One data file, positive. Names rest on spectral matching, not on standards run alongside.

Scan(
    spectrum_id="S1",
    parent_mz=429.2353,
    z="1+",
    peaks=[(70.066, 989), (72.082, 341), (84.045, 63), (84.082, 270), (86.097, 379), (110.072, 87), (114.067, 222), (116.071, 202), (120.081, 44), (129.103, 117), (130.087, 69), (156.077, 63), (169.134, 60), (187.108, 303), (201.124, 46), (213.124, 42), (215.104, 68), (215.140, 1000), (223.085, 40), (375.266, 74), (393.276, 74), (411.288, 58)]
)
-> Ion C19H33N4O7+, likely [M+H]+ of C19H32N4O7; structure open. Class: Polypeptides. RT = 9.5 min.
Peaks:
215.140 = C10H19N2O3+
215.104 = C9H15N2O4+
213.124 = C10H17N2O3+
201.124 = C9H17N2O3+
187.108 = C8H15N2O3+
169.134 = C9H17N2O+
156.077 = C6H10N3O2+
130.087 = C6H12NO2+
129.103 = C6H13N2O+
120.081 = C8H10N+
116.071 = C5H10NO2+
114.067 = C4H8N3O+
110.072 = C5H8N3+
86.097 = C5H12N+
84.082 = C5H10N+
84.045 = C4H6NO+
72.082 = C4H10N+
70.066 = C4H8N+

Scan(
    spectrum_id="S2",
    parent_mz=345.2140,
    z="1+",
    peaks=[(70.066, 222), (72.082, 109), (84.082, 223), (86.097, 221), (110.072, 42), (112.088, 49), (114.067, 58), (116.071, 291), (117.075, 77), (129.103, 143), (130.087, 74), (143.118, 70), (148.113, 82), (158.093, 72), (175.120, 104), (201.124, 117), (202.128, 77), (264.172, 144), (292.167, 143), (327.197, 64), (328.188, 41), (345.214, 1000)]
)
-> Level 4: C15H28N4O5 | [M+H]+. RT = 9.5 min.
Peaks:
345.214 = precursor
328.188 = C15H26N3O5+ (loss of NH3)
292.167 = C15H22N3O3+ (loss of 2 H2O + NH3)
264.172 = C14H22N3O2+ (loss of CH7NO3)
201.124 = C9H17N2O3+ (loss of C6H12N2O2)
175.120 = C6H15N4O2+ (loss of C9H14O3)
158.093 = C6H12N3O2+ (loss of C9H17NO3)
148.113 = C10H14N+ (loss of C5H15N3O5)
143.118 = C7H15N2O+
130.087 = C6H12NO2+
129.103 = C6H13N2O+
116.071 = C5H10NO2+
114.067 = C4H8N3O+
112.088 = C5H10N3+
110.072 = C5H8N3+
86.097 = C5H12N+
84.082 = C5H10N+
72.082 = C4H10N+
70.066 = C4H8N+

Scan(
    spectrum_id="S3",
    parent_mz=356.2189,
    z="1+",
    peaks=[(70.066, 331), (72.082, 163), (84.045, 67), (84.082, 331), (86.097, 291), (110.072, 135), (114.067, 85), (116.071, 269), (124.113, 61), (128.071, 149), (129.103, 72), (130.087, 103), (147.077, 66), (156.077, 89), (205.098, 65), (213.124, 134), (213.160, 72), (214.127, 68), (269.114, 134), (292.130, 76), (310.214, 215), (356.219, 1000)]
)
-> Best ion formula, uncertain: C17H30N3O5+. RT = 9.5 min.
Peaks:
356.219 = precursor
310.214 = C16H28N3O3+ (loss of CH2O2)
269.114 = C12H17N2O5+ (loss of C5H13N)
213.160 = C11H21N2O2+ (loss of C6H9NO3)
213.124 = C10H17N2O3+ (loss of C7H13NO2)
156.077 = C6H10N3O2+
147.077 = C5H11N2O3+
130.087 = C6H12NO2+
129.103 = C6H13N2O+
128.071 = C6H10NO2+
124.113 = C8H14N+
116.071 = C5H10NO2+
114.067 = C4H8N3O+
110.072 = C5H8N3+
86.097 = C5H12N+
84.082 = C5H10N+
84.045 = C4H6NO+
72.082 = C4H10N+
70.066 = C4H8N+

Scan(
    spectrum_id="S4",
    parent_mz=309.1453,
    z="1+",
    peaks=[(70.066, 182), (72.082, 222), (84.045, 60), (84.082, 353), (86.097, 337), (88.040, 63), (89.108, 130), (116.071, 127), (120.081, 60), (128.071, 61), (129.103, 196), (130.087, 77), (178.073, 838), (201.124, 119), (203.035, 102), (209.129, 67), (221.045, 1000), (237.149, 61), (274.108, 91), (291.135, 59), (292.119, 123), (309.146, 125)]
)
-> Best ion formula, uncertain: C15H21N2O5+. RT = 9.5 min.
Peaks:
309.146 = precursor
292.119 = C15H18NO5+ (loss of NH3)
291.135 = C15H19N2O4+ (loss of H2O)
274.108 = C15H16NO4+ (loss of H2O + NH3)
237.149 = C14H21O3+ (loss of CN2O2)
221.045 = C11H9O5+ (loss of C4H12N2)
209.129 = C11H17N2O2+ (loss of C4H4O3)
201.124 = C9H17N2O3+ (loss of C6H4O2)
178.073 = C6H12NO5+ (loss of C9H9N)
130.087 = C6H12NO2+ (loss of C9H9NO3)
129.103 = C6H13N2O+ (loss of C9H8O4)
128.071 = C6H10NO2+ (loss of C9H11NO3)
120.081 = C8H10N+ (loss of C7H11NO5)
116.071 = C5H10NO2+ (loss of C10H11NO3)
89.108 = C4H13N2+
88.040 = C3H6NO2+
86.097 = C5H12N+
84.082 = C5H10N+
84.045 = C4H6NO+
72.082 = C4H10N+
70.066 = C4H8N+

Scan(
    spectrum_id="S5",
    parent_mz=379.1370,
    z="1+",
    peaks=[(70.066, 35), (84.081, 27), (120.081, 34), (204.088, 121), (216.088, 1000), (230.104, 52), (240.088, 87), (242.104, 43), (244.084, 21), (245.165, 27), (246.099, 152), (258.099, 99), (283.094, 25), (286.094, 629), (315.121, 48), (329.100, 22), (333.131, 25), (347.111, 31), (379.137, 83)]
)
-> Ion C15H19N6O6+, likely [M+H]+ of C15H18N6O6; structure open. RT = 9.5 min.
Peaks:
379.137 = precursor
315.121 = C14H15N6O3+ (loss of CH2O2 + H2O)
286.094 = C10H14N4O6+•
216.088 = C9H14NO5+ (loss of C6H5N5O)
Candidates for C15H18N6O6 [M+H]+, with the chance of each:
COC(=O)NC(C(=O)O)C(O)Cc1c(C)nc2n(C)c3nc[nH]c3c(=O)n12 (in silico): 22%
something else: 78%

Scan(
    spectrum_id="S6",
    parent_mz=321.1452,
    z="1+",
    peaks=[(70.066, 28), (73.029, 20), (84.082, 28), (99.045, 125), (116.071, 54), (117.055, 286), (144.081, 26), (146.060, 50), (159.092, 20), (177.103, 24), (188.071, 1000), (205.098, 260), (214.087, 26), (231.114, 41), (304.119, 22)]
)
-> Ion C16H21N2O5+, likely [M+H]+ of C16H20N2O5; structure open. RT = 9.5 min.
Peaks:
231.114 = C13H15N2O2+ (loss of C3H6O3)
205.098 = C11H13N2O2+ (loss of C5H8O3)
188.071 = C11H10NO2+ (loss of C5H11NO3)
146.060 = C9H8NO+ (loss of C7H13NO4)
117.055 = C5H9O3+
116.071 = C5H10NO2+
99.045 = C5H7O2+
Candidates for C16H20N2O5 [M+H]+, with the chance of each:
NC(Cc1cn(C2CC(O)C(CO)O2)c2ccccc12)C(=O)O (in silico): 19%
something else: 81%

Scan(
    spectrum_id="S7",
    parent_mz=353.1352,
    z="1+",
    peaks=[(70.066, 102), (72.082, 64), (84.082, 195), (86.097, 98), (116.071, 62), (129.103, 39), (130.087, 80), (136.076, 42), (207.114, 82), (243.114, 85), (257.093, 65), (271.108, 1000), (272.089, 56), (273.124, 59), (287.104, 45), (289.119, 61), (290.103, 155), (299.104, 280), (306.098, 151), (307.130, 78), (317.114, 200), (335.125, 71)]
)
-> Ion formula C16H21N2O7+; adduct and structure open. RT = 9.5 min.
Peaks:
335.125 = C16H19N2O6+ (loss of H2O)
317.114 = C16H17N2O5+ (loss of 2 H2O)
307.130 = C15H19N2O5+ (loss of CH2O2)
306.098 = C15H16NO6+ (loss of CH5NO)
299.104 = C16H15N2O4+ (loss of 3 H2O)
290.103 = C15H16NO5+ (loss of CH5NO2)
289.119 = C15H17N2O4+ (loss of CH2O2 + H2O)
287.104 = C15H15N2O4+ (loss of CH6O3)
273.124 = C15H17N2O3+ (loss of CH4O4)
271.108 = C15H15N2O3+ (loss of CH6O4)
257.093 = C14H13N2O3+ (loss of C2H8O4)
243.114 = C14H15N2O2+ (loss of C2H6O5)
207.114 = C11H15N2O2+ (loss of C5H6O5)
136.076 = C8H10NO+
130.087 = C6H12NO2+
116.071 = C5H10NO2+
86.097 = C5H12N+
84.082 = C5H10N+
72.082 = C4H10N+
70.066 = C4H8N+

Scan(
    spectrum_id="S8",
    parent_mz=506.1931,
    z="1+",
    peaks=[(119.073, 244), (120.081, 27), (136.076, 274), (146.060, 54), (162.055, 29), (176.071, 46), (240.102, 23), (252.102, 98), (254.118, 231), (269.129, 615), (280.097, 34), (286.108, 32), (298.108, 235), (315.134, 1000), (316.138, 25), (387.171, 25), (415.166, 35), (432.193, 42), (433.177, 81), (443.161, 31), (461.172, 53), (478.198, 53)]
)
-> Ion C27H28N3O7+, likely [M+H]+ of C27H27N3O7; structure open. Class: Carboxylic acids and derivatives. RT = 9.6 min.
Peaks:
478.198 = C26H28N3O6+ (loss of CO)
461.172 = C26H25N2O6+ (loss of CH3NO)
433.177 = C25H25N2O5+ (loss of C2H3NO2)
432.193 = C25H26N3O4+ (loss of C2H2O3)
315.134 = C14H21NO7+•
298.108 = C17H16NO4+
269.129 = C13H19NO5+•
254.118 = C13H18O5+•
252.102 = C16H14NO2+
176.071 = C10H10NO2+
146.060 = C9H8NO+
136.076 = C8H10NO+
119.073 = C8H9N+•
Candidates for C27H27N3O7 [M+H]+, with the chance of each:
NC1Cc2ccc(O)c(c2)Oc2ccc(cc2)CC(C(=O)O)NC(=O)C(Cc2ccc(O)cc2)NC1=O (in silico): 14%
NC1Cc2ccc(cc2)Oc2cc(ccc2O)CC(C(=O)O)N=C(O)C(Cc2ccc(O)cc2)N=C1O (in silico): 3%
something else: 83%

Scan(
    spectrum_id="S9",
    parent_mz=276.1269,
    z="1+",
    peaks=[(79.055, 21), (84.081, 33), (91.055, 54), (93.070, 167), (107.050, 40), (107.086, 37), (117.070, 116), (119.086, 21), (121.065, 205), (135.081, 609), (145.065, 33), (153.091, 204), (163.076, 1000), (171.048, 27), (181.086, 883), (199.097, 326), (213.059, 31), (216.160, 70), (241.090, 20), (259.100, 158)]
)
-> Ion formula C12H22NO4S+; adduct and structure open. RT = 9.6 min.
Peaks:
259.100 = C12H19O4S+ (loss of NH3)
216.160 = C11H22NO3+ (loss of COS)
199.097 = C10H15O4+ (loss of C2H7NS)
181.086 = C10H13O3+ (loss of C2H9NOS)
163.076 = C10H11O2+ (loss of C2H11NO2S)
153.091 = C9H13O2+ (loss of C3H9NO2S)
135.081 = C9H11O+ (loss of C3H11NO3S)
121.065 = C8H9O+ (loss of C4H13NO3S)
117.070 = C9H9+ (loss of C3H13NO4S)
93.070 = C7H9+ (loss of C5H13NO4S)
91.055 = C7H7+ (loss of C5H15NO4S)

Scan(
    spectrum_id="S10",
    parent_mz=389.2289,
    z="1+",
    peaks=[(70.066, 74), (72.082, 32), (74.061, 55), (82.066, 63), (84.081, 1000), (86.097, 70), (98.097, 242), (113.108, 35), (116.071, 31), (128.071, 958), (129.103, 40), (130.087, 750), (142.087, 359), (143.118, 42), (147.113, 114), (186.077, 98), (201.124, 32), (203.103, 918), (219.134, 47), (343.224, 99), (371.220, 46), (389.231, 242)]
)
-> Ion C18H33N2O7+, likely [M+H]+ of C18H32N2O7; structure open. Class: Carboxylic acids and derivatives. RT = 9.6 min.
Peaks:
389.231 = precursor
371.220 = C18H31N2O6+ (loss of H2O)
343.224 = C17H31N2O5+ (loss of CH2O2)
219.134 = C9H19N2O4+ (loss of C9H14O3)
203.103 = C8H15N2O4+ (loss of C10H18O3)
186.077 = C8H12NO4+
147.113 = C6H15N2O2+
143.118 = C7H15N2O+
142.087 = C7H12NO2+
130.087 = C6H12NO2+
129.103 = C6H13N2O+
128.071 = C6H10NO2+
98.097 = C6H12N+
86.097 = C5H12N+
84.081 = C5H10N+
82.066 = C5H8N+
74.061 = C3H8NO+
70.066 = C4H8N+

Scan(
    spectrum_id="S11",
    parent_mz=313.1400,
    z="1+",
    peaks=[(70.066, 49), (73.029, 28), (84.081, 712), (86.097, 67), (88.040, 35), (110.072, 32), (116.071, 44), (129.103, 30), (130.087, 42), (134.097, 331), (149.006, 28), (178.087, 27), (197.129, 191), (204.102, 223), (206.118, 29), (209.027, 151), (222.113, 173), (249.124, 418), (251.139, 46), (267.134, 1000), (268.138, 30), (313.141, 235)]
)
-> Best ion formula, uncertain: C14H21N2O6+. RT = 9.6 min.
Peaks:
313.141 = precursor
267.134 = C13H19N2O4+ (loss of CH2O2)
251.139 = C13H19N2O3+ (loss of CH2O3)
249.124 = C13H17N2O3+ (loss of CH2O2 + H2O)
222.113 = C12H16NO3+ (loss of C2H5NO3)
204.102 = C12H14NO2+ (loss of C2H7NO4)
197.129 = C10H17N2O2+ (loss of C4H4O4)
134.097 = C9H12N+ (loss of C5H9NO6)
130.087 = C6H12NO2+ (loss of C8H9NO4)
116.071 = C5H10NO2+ (loss of C9H11NO4)
86.097 = C5H12N+
84.081 = C5H10N+
70.066 = C4H8N+
Candidates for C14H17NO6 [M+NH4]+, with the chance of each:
2-[[(1R)-1-carboxy-2-phenylethyl]amino]pentanedioic acid, O=C(O)CCC(NC(Cc1ccccc1)C(=O)O)C(=O)O: 12%
something else: 88%

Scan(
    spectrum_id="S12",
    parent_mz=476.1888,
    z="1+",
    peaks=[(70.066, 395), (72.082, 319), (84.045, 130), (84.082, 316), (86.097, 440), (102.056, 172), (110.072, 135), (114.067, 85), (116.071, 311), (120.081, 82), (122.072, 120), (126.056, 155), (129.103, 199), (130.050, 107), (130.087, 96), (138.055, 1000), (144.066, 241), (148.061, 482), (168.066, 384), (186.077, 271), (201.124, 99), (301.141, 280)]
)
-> C19H29N3O11, [M+H]+: (anNAM)-Ae or an isomer (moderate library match). CC(=O)NC1C2OCC(O2)C(O)C1OC(C)C(=O)NC(C)C(=O)NC(CCC(=O)O)C(=O)O. (Organic acids and derivatives / Carboxylic acids and derivatives). RT = 9.6 min.
Peaks:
301.141 = C13H21N2O6+ (loss of C6H9NO5)
186.077 = C8H12NO4+
168.066 = C8H10NO3+
148.061 = C5H10NO4+
144.066 = C6H10NO3+
138.055 = C7H8NO2+
130.050 = C5H8NO3+
129.103 = C6H13N2O+
126.056 = C6H8NO2+
116.071 = C5H10NO2+
102.056 = C4H8NO2+
84.082 = C5H10N+

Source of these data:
Sample origin: Mus musculus
Acquired on: Q-Exactive
Study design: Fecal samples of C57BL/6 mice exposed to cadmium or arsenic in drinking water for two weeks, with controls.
Method: nanoLC Q-Exactive positive DDA
Material: feces
Medium: drinking water
Time: 2 weeks exposure
Strain: C57BL/6
Dataset: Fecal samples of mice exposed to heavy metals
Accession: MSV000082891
